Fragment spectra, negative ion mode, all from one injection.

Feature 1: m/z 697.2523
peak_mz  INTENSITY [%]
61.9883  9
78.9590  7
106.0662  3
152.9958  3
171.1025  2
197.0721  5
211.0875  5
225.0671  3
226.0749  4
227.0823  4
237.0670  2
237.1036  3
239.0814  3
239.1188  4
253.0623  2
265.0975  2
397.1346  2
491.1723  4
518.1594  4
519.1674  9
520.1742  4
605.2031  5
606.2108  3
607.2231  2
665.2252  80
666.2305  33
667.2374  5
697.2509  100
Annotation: Unassigned. Energy setting: 27.5.

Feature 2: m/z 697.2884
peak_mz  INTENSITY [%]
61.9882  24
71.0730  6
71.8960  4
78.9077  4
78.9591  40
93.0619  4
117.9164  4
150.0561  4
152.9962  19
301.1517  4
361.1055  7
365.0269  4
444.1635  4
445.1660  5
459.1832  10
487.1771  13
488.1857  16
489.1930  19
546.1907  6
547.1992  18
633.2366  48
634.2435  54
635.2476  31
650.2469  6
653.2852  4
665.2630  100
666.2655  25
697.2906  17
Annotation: Unassigned. Energy setting: 27.5.

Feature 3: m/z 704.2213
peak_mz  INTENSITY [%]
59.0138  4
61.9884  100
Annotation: Not annotated. Energy setting: 27.5.

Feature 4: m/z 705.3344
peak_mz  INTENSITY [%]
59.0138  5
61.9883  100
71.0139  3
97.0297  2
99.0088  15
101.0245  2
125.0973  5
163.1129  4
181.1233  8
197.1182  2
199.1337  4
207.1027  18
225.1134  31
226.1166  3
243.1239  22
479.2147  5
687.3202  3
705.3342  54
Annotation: Unassigned. Energy setting: 27.5.

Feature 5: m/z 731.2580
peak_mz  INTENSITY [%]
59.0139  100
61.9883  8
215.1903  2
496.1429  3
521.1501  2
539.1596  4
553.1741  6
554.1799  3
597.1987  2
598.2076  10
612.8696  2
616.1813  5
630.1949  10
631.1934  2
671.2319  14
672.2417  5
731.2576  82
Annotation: Unknown. Energy setting: 27.5.

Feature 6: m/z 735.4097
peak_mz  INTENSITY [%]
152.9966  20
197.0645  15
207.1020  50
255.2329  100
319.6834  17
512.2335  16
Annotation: No confident match or formula. Energy setting: 27.5.

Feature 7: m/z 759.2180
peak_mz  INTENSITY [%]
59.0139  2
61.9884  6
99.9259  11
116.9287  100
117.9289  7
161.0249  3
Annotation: Not annotated. Energy setting: 27.5.

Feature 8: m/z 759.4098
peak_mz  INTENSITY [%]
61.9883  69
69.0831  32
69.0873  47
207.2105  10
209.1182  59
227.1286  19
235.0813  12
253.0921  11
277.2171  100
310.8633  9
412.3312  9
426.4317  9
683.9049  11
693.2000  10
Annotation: No confident match or formula. Energy setting: 27.5.

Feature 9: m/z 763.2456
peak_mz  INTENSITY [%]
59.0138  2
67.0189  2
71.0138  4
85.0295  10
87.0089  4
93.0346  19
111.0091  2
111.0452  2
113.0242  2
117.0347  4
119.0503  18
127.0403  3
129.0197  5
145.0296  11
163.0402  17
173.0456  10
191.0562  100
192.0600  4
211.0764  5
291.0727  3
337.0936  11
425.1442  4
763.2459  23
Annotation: Likely formula C36H44O18 ([M-H]-, ion C36H43O18-). Energy setting: 27.5.

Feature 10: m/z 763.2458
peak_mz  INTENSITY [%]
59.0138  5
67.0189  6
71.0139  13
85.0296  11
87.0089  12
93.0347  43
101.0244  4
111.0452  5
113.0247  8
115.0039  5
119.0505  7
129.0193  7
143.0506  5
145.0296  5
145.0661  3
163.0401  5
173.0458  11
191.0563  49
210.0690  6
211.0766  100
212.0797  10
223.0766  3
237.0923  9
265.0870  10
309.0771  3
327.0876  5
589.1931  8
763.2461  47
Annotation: Likely formula C36H44O18 ([M-H]-, ion C36H43O18-). Energy setting: 27.5.

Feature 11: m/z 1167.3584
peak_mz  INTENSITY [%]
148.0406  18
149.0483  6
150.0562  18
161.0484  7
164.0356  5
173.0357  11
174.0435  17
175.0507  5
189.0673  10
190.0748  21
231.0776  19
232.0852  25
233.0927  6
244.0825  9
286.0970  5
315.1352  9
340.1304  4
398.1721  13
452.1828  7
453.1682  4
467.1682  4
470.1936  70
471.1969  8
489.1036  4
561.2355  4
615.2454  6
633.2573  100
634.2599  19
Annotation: Not annotated. Energy setting: 27.5.

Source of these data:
Organism listed for the study: Lygodium japonicum
Mass spectrometer: Q Exactive
Dataset: Reference metabolome of Lygodium japonicum, several tissues, redundant spectra removed
